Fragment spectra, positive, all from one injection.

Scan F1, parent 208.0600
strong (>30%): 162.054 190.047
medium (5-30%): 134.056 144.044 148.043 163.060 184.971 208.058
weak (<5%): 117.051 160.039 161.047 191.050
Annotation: Likely formula C10H9NO4 ([M+H]+, ion C10H10NO4+). Confidence 0.97. tR 1.1 min.
Peaks:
- 208.058 precursor
- 162.054 C9H8NO2+
- 160.039 C9H6NO2+
- 144.044 C9H6NO+
Ranked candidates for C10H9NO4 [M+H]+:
- 2-(6-hydroxy-2-oxo-1,3-dihydroindol-3-yl)acetic acid, O=C(O)CC1C(=O)Nc2cc(O)ccc21: 8%
- 2-(7-hydroxy-2-oxo-1,3-dihydroindol-3-yl)acetic acid, O=C(O)CC1C(=O)Nc2c(O)cccc21: 7%
- 2-(5-hydroxy-2-oxo-1,3-dihydroindol-3-yl)acetic acid, O=C(O)CC1C(=O)Nc2ccc(O)cc21 (in silico): 5%
- none of these: 80%

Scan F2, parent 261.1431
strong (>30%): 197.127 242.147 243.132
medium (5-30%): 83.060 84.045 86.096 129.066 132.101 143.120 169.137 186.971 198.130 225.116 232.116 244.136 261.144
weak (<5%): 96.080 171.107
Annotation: Likely formula C11H20N2O5 ([M+H]+, ion C11H21N2O5+). Class: Carboxylic acids and derivatives. Confidence 0.96. tR 0.9 min.
Peaks:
- 261.144 precursor
- 243.132 C11H19N2O4+
- 232.116 C10H18NO5+
- 197.127 C10H17N2O2+
- 132.101 C6H14NO2+
- 129.066 C5H9N2O2+
- 96.080 C6H10N+
- 86.096 C5H12N+
- 84.045 C4H6NO+
- 83.060 C4H7N2+
Ranked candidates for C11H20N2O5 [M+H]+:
- Glu-Leu, CC(C)CC(NC(=O)C(N)CCC(=O)O)C(=O)O: 17%
- glutamylisoleucine, CCC(C)C(NC(=O)C(N)CCC(=O)O)C(=O)O: 14%
- gamma-Glutamylleucine, CC(C)CC(NC(=O)CCC(N)C(=O)O)C(=O)O: 5%
- none of these: 64%

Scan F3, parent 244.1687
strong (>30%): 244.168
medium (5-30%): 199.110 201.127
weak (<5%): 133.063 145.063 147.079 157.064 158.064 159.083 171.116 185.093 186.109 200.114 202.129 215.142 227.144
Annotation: The ion is C16H22NO+. Class: Morphinans. Confidence 1.00. tR 2.8 min.
Peaks:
- 244.168 precursor
- 227.144 C16H19O+
- 215.142 C15H19O+
- 201.127 C14H17O+
- 199.110 C14H15O+
- 171.116 C13H15+
- 157.064 C11H9O+
- 147.079 C10H11O+
- 145.063 C10H9O+
- 133.063 C9H9O+

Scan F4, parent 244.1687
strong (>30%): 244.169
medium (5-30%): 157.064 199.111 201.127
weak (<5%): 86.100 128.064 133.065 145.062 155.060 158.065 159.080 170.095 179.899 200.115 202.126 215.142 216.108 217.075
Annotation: The ion is C16H22NO+. Class: Morphinans. Confidence 1.00. tR 2.8 min.
Peaks:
- 244.169 precursor
- 215.142 C15H19O+
- 201.127 C14H17O+
- 199.111 C14H15O+
- 170.095 C12H12N+
- 159.080 C11H11O+
- 157.064 C11H9O+
- 133.065 C9H9O+

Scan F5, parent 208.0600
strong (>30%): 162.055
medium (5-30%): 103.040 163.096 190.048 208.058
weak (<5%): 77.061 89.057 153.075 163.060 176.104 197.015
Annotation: Likely formula C10H9NO4 ([M+H]+, ion C10H10NO4+). Confidence 0.97. tR 1.0 min.
Peaks:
- 208.058 precursor
- 190.048 C10H8NO3+
- 162.055 C9H8NO2+
- 103.040 C4H7O3+
Ranked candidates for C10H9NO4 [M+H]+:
- 2-(6-hydroxy-2-oxo-1,3-dihydroindol-3-yl)acetic acid, O=C(O)CC1C(=O)Nc2cc(O)ccc21: 12%
- 2-(7-hydroxy-2-oxo-1,3-dihydroindol-3-yl)acetic acid, O=C(O)CC1C(=O)Nc2c(O)cccc21: 6%
- 2-(5-hydroxy-2-oxo-1,3-dihydroindol-3-yl)acetic acid, O=C(O)CC1C(=O)Nc2ccc(O)cc21 (in silico): 5%
- none of these: 77%

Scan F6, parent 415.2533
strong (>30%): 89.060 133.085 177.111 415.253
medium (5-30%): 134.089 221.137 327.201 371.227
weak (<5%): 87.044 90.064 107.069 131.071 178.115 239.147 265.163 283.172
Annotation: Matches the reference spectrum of Nonaethylene glycol. Formula C18H38O10, ion [M+H]+, structure OCCOCCOCCOCCOCCOCCOCCOCCOCCO. Class: Organooxygen compounds. tR 2.6 min.
Peaks:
- 415.253 precursor
- 371.227 C16H35O9+
- 327.201 C14H31O8+ (*OCCOCCOCCOCCOCCOCCOCCO)
- 283.172 C12H27O7+ (*OCCOCCOCCOCCOCCOCCO)
- 265.163 C12H25O6+ (*CCOCCOCCOCCOCCOCCO)
- 239.147 C10H23O6+ (*OCCOCCOCCOCCOCCO)
- 221.137 C10H21O5+ (*CCOCCOCCOCCOCCO)
- 177.111 C8H17O4+ (*CCOCCOCCOCCO)
- 133.085 C6H13O3+ (*CCOCCOCCO)
- 131.071 C6H11O3+
- 107.069 C4H11O3+ (*OCCOCCO)
- 89.060 C4H9O2+ (*CCOCCO)
- 87.044 C4H7O2+

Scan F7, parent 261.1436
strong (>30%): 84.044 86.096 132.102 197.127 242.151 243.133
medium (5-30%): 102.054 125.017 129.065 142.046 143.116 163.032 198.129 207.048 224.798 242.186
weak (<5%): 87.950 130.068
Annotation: Tentative: gamma-Glutamylleucine (C11H20N2O5, [M+H]+), CC(C)CC(NC(=O)CCC(N)C(=O)O)C(=O)O, or a close isomer. Class: Organic acids and derivatives > Carboxylic acids and derivatives. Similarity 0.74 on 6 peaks. tR 1.0 min.
Peaks:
- 243.133 C11H19N2O4+
- 197.127 C10H17N2O2+
- 132.102 C6H14NO2+
- 86.096 C5H12N+
- 84.044 C4H6NO+

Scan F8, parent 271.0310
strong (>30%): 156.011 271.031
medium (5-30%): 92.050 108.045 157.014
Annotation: Neutral formula C9H10N4O2S2 ([M+H]+); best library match sulfamethizole, SMILES Cc1nnc(NS(=O)(=O)c2ccc(N)cc2)s1. (Benzenoids > Benzene and substituted derivatives). tR 2.5 min.
Peaks:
- 271.031 precursor
- 156.011 C6H6NO2S+ (*S(=O)(=O)c1ccc(N)cc1)
- 108.045 C6H6NO+
- 92.050 C6H6N+ (*c1ccc(N)cc1)

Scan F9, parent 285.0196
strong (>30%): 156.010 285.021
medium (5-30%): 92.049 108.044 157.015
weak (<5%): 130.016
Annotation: Neutral formula C10H9ClN4O2S ([M+H]+); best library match Sulfachloropyridazine, SMILES Nc1ccc(S(=O)(=O)Nc2ccc(Cl)nn2)cc1. Ambiguous: Sulfaclozine (Nc1ccc(S(=O)(=O)Nc2cncc(Cl)n2)cc1) fits too. Class: Benzene and substituted derivatives. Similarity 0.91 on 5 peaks. tR 2.8 min.
Peaks:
- 285.021 precursor
- 156.010 C6H6NO2S+
- 130.016 C4H5ClN3+
- 108.044 C6H6NO+
- 92.049 C6H6N+

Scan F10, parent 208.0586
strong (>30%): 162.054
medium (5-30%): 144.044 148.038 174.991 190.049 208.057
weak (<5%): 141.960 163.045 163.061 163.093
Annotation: Likely formula C10H9NO4 ([M+H]+, ion C10H10NO4+). Confidence 0.96. tR 1.2 min.
Peaks:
- 208.057 precursor
- 190.049 C10H8NO3+
- 162.054 C9H8NO2+
- 148.038 C8H6NO2+
- 144.044 C9H6NO+
Ranked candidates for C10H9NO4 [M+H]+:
- 2-(6-hydroxy-2-oxo-1,3-dihydroindol-3-yl)acetic acid, O=C(O)CC1C(=O)Nc2cc(O)ccc21: 8%
- 2-(7-hydroxy-2-oxo-1,3-dihydroindol-3-yl)acetic acid, O=C(O)CC1C(=O)Nc2c(O)cccc21: 7%
- 2-(5-hydroxy-2-oxo-1,3-dihydroindol-3-yl)acetic acid, O=C(O)CC1C(=O)Nc2ccc(O)cc21 (in silico): 5%
- none of these: 80%

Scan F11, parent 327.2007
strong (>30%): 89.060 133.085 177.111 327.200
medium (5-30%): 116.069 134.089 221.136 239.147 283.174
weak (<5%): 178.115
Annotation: The ion is C14H31O8+. Class: Organooxygen compounds. Confidence 1.00. tR 2.3 min.
Peaks:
- 327.200 precursor
- 283.174 C12H27O7+
- 239.147 C10H23O6+
- 221.136 C10H21O5+
- 177.111 C8H17O4+
- 133.085 C6H13O3+
- 89.060 C4H9O2+

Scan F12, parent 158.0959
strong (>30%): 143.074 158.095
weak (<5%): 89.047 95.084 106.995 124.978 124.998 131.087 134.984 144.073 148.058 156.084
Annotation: The ion is C11H12N+. Possibly formed in the source. Confidence 1.00. tR 2.2 min.

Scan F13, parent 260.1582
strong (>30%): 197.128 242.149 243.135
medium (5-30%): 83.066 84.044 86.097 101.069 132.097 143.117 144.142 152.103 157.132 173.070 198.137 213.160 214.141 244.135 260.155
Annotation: Likely formula C11H21N3O4 ([M+H]+, ion C11H22N3O4+). Class: Carboxylic acids and derivatives. Confidence 0.82. tR 0.8 min.
Peaks:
- 243.135 C11H19N2O4+
- 242.149 C11H20N3O3+
- 197.128 C10H17N2O2+
- 157.132 C8H17N2O+
- 152.103 C4H14N3O3+
- 143.117 C7H15N2O+
- 86.097 C5H12N+
- 84.044 C4H6NO+

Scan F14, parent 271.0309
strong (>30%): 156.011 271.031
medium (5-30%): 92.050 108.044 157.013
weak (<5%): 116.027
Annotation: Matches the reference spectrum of sulfamethizole. Formula C9H10N4O2S2, ion [M+H]+, structure Cc1nnc(NS(=O)(=O)c2ccc(N)cc2)s1. A positional isomer or stereoisomer could give the same spectrum. Compound class: Benzene and substituted derivatives. tR 2.5 min.
Peaks:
- 271.031 precursor
- 156.011 C6H6NO2S+ (*S(=O)(=O)c1ccc(N)cc1)
- 116.027 C3H6N3S+
- 108.044 C6H6NO+
- 92.050 C6H6N+ (*c1ccc(N)cc1)

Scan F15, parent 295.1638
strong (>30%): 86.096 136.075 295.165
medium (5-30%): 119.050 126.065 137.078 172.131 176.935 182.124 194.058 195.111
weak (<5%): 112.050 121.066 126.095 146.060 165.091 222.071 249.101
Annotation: Likely formula C15H22N2O4 ([M+H]+, ion C15H23N2O4+). Class: Carboxylic acids and derivatives. Confidence 0.96. tR 2.3 min.
Peaks:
- 295.165 precursor
- 195.111 C10H15N2O2+
- 165.091 C10H13O2+
- 146.060 C9H8NO+
- 136.075 C8H10NO+
- 121.066 C8H9O+
- 119.050 C8H7O+
- 86.096 C5H12N+

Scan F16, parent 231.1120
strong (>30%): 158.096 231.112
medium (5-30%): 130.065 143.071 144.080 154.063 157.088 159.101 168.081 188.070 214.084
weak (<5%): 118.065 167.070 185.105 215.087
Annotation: [M+H]+ of C13H14N2O2. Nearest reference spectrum Tetrahydroharman-3-carboxylic acid, CC1NC(C(=O)O)Cc2c1[nH]c1ccccc21; the fit is partial, so an isomer is as likely. Class: Harmala alkaloids. tR 2.2 min.
Peaks:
- 231.112 precursor
- 214.084 C13H12NO2+
- 188.070 C11H10NO2+
- 185.105 C12H13N2+
- 168.081 C12H10N+
- 158.096 C11H12N+
- 154.063 C11H8N+
- 144.080 C10H10N+
- 130.065 C9H8N+
- 118.065 C8H8N+

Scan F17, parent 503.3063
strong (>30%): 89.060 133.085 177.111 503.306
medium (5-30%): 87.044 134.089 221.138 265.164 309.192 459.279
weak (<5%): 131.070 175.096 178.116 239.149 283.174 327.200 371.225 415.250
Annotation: C22H46O12, seen as [M+H]+. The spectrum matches undecaethylene glycol, OCCOCCOCCOCCOCCOCCOCCOCCOCCOCCOCCO (MSI level 2). Class: Organic oxygen compounds > Organooxygen compounds. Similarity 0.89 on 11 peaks. tR 2.8 min.
Peaks:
- 503.306 precursor
- 327.200 C14H31O8+ (*OCCOCCOCCOCCOCCOCCOCCO)
- 283.174 C12H27O7+ (*OCCOCCOCCOCCOCCOCCO)
- 265.164 C12H25O6+ (*CCOCCOCCOCCOCCOCCO)
- 239.149 C10H23O6+ (*OCCOCCOCCOCCOCCO)
- 221.138 C10H21O5+ (*CCOCCOCCOCCOCCO)
- 177.111 C8H17O4+ (*CCOCCOCCOCCO)
- 175.096 C8H15O4+
- 133.085 C6H13O3+ (*CCOCCOCCO)
- 131.070 C6H11O3+
- 89.060 C4H9O2+ (*CCOCCO)
- 87.044 C4H7O2+

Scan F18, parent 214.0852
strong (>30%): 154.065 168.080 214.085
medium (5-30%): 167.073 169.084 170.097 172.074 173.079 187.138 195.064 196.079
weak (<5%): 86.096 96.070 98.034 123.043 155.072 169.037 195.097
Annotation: Likely formula C13H11NO2 ([M+H]+, ion C13H12NO2+). Confidence 0.91. tR 2.3 min.
Peaks:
- 214.085 precursor
- 172.074 C11H10NO+
- 170.097 C12H12N+
- 168.080 C12H10N+
- 154.065 C11H8N+
Ranked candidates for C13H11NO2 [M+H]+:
- 5-(1H-indol-3-yl)penta-2,4-dienoic acid, O=C(O)C=CC=Cc1c[nH]c2ccccc12: 7%
- 2-(3H-pyrrolo[1,2-a]indol-3-yl)acetic acid, O=C(O)CC1C=Cn2c1cc1ccccc12: 5%
- none of these: 88%

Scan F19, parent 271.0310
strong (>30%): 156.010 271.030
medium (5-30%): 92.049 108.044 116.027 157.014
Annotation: sulfamethizole, C9H10N4O2S2, [M+H]+, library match (level 2). SMILES Cc1nnc(NS(=O)(=O)c2ccc(N)cc2)s1 Isomers are not excluded. Class: Benzene and substituted derivatives. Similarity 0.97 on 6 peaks. tR 2.5 min.
Peaks:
- 271.030 precursor
- 156.010 C6H6NO2S+ (*S(=O)(=O)c1ccc(N)cc1)
- 116.027 C3H6N3S+
- 108.044 C6H6NO+
- 92.049 C6H6N+ (*c1ccc(N)cc1)

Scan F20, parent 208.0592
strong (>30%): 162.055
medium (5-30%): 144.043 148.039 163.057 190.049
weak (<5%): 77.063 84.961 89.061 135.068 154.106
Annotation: Likely formula C10H9NO4 ([M+H]+, ion C10H10NO4+). Confidence 0.96. tR 1.1 min.
Peaks:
- 190.049 C10H8NO3+
- 162.055 C9H8NO2+
- 148.039 C8H6NO2+
- 144.043 C9H6NO+
Ranked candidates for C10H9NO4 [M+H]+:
- 2-(6-hydroxy-2-oxo-1,3-dihydroindol-3-yl)acetic acid, O=C(O)CC1C(=O)Nc2cc(O)ccc21: 8%
- 2-(7-hydroxy-2-oxo-1,3-dihydroindol-3-yl)acetic acid, O=C(O)CC1C(=O)Nc2c(O)cccc21: 7%
- 2-(5-hydroxy-2-oxo-1,3-dihydroindol-3-yl)acetic acid, O=C(O)CC1C(=O)Nc2ccc(O)cc21 (in silico): 5%
- none of these: 80%

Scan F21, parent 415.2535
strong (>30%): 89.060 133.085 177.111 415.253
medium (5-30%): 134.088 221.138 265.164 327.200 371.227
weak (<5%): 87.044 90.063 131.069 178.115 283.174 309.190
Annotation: Nonaethylene glycol, C18H38O10, [M+H]+, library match (level 2). SMILES OCCOCCOCCOCCOCCOCCOCCOCCOCCO. Compound class: Organooxygen compounds. tR 2.6 min.
Peaks:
- 415.253 precursor
- 371.227 C16H35O9+
- 327.200 C14H31O8+ (*OCCOCCOCCOCCOCCOCCOCCO)
- 309.190 C14H29O7+ (*CCOCCOCCOCCOCCOCCOCCO)
- 283.174 C12H27O7+ (*OCCOCCOCCOCCOCCOCCO)
- 265.164 C12H25O6+ (*CCOCCOCCOCCOCCOCCO)
- 221.138 C10H21O5+ (*CCOCCOCCOCCOCCO)
- 177.111 C8H17O4+ (*CCOCCOCCOCCO)
- 133.085 C6H13O3+ (*CCOCCOCCO)
- 131.069 C6H11O3+
- 89.060 C4H9O2+ (*CCOCCO)
- 87.044 C4H7O2+

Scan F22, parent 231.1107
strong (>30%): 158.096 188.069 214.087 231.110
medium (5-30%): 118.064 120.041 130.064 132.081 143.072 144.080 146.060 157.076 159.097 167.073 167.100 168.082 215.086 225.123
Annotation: C13H14N2O2, [M+H]+: Tetrahydroharman-3-carboxylic acid or an isomer (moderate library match). C1(C(=O)O)Cc2c([nH]c3ccccc23)C(C)N1. (Alkaloids and derivatives / Harmala alkaloids). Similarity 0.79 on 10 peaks. tR 2.2 min.
Peaks:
- 231.110 precursor
- 214.087 C13H12NO2+
- 188.069 C11H10NO2+
- 158.096 C11H12N+
- 146.060 C9H8NO+
- 144.080 C10H10N+
- 130.064 C9H8N+
- 118.064 C8H8N+

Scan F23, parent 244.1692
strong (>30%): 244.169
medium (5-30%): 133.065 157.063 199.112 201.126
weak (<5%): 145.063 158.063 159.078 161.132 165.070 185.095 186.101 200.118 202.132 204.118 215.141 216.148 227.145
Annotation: The ion is C16H22NO+. Class: Morphinans. Confidence 1.00. tR 2.8 min.
Peaks:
- 244.169 precursor
- 215.141 C15H19O+
- 201.126 C14H17O+
- 199.112 C14H15O+
- 185.095 C13H13O+
- 161.132 C12H17+
- 157.063 C11H9O+
- 145.063 C10H9O+
- 133.065 C9H9O+

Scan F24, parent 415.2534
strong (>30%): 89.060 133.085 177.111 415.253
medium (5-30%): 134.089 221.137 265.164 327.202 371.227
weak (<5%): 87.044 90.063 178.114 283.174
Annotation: Level 2: Nonaethylene glycol | C18H38O10 | [M+H]+ | OCCOCCOCCOCCOCCOCCOCCOCCOCCO Regioisomers cannot be ruled out by MS2. Class: Organic oxygen compounds > Organooxygen compounds. tR 2.6 min.
Peaks:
- 415.253 precursor
- 371.227 C16H35O9+
- 327.202 C14H31O8+ (*OCCOCCOCCOCCOCCOCCOCCO)
- 283.174 C12H27O7+ (*OCCOCCOCCOCCOCCOCCO)
- 265.164 C12H25O6+ (*CCOCCOCCOCCOCCOCCO)
- 221.137 C10H21O5+ (*CCOCCOCCOCCOCCO)
- 177.111 C8H17O4+ (*CCOCCOCCOCCO)
- 133.085 C6H13O3+ (*CCOCCOCCO)
- 89.060 C4H9O2+ (*CCOCCO)
- 87.044 C4H7O2+

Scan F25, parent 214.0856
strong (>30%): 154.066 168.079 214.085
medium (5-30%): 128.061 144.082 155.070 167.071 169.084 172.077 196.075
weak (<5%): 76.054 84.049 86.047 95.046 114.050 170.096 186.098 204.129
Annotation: Likely formula C13H11NO2 ([M+H]+, ion C13H12NO2+). Confidence 0.92. tR 2.2 min.
Peaks:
- 214.085 precursor
- 196.075 C13H10NO+
- 172.077 C11H10NO+
- 170.096 C12H12N+
- 168.079 C12H10N+
- 154.066 C11H8N+
Ranked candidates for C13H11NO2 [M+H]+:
- 5-(1H-indol-3-yl)penta-2,4-dienoic acid, O=C(O)C=CC=Cc1c[nH]c2ccccc12: 7%
- 2-(3H-pyrrolo[1,2-a]indol-3-yl)acetic acid, O=C(O)CC1C=Cn2c1cc1ccccc12: 5%
- none of these: 88%

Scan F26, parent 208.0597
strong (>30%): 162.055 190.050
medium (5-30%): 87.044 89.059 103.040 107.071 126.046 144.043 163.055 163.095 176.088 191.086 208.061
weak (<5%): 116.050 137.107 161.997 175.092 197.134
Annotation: Likely formula C10H9NO4 ([M+H]+, ion C10H10NO4+). Confidence 0.96. tR 1.0 min.
Peaks:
- 208.061 precursor
- 190.050 C10H8NO3+
- 162.055 C9H8NO2+
- 144.043 C9H6NO+
- 116.050 C8H6N+
- 103.040 C4H7O3+
- 87.044 C4H7O2+
Ranked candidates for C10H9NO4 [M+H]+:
- 2-(6-hydroxy-2-oxo-1,3-dihydroindol-3-yl)acetic acid, O=C(O)CC1C(=O)Nc2cc(O)ccc21: 12%
- 2-(7-hydroxy-2-oxo-1,3-dihydroindol-3-yl)acetic acid, O=C(O)CC1C(=O)Nc2c(O)cccc21: 6%
- 2-(5-hydroxy-2-oxo-1,3-dihydroindol-3-yl)acetic acid, O=C(O)CC1C(=O)Nc2ccc(O)cc21 (in silico): 5%
- none of these: 77%

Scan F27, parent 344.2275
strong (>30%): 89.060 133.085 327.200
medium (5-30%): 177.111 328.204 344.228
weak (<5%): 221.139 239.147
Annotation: Best structure, with high confidence: heptaethylene glycol, OCCOCCOCCOCCOCCOCCOCCO (C14H30O8, [M+NH4]+). Class: Organooxygen compounds. Confidence 0.97. tR 2.3 min.
Peaks:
- 344.228 precursor
- 327.200 C14H31O8+
- 177.111 C8H17O4+ (*CCOCCOCCOCCO)
- 133.085 C6H13O3+ (*CCOCCOCCO)
- 89.060 C4H9O2+ (*CCOCCO)
Ranked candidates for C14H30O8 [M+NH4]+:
- heptaethylene glycol, OCCOCCOCCOCCOCCOCCOCCO: 97%
- none of these: 3%

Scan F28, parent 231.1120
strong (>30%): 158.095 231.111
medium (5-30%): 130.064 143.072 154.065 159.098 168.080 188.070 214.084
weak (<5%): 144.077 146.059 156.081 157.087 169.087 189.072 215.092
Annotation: Level 2: Tetrahydroharman-3-carboxylic acid | C13H14N2O2 | [M+H]+ | O=C(O)C1Cc2c([nH]c3ccccc23)C(C)N1. Belongs to Alkaloids and derivatives / Harmala alkaloids. tR 2.2 min.
Peaks:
- 231.111 precursor
- 214.084 C13H12NO2+
- 188.070 C11H10NO2+
- 168.080 C12H10N+
- 158.095 C11H12N+
- 156.081 C11H10N+
- 154.065 C11H8N+
- 146.059 C9H8NO+
- 130.064 C9H8N+ indolylmethyl (quinolinium)

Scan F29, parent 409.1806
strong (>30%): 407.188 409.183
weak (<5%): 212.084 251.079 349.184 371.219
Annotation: Not annotated. tR 2.5 min.

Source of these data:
Organism or sample type: Homo sapiens
Acquired on: maXis impact HD
Material: stool (fecal swab)
Method: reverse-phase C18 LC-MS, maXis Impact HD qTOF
Extract: 90% ethanol-water
Project: American Gut Phase 1 - Metabolomics
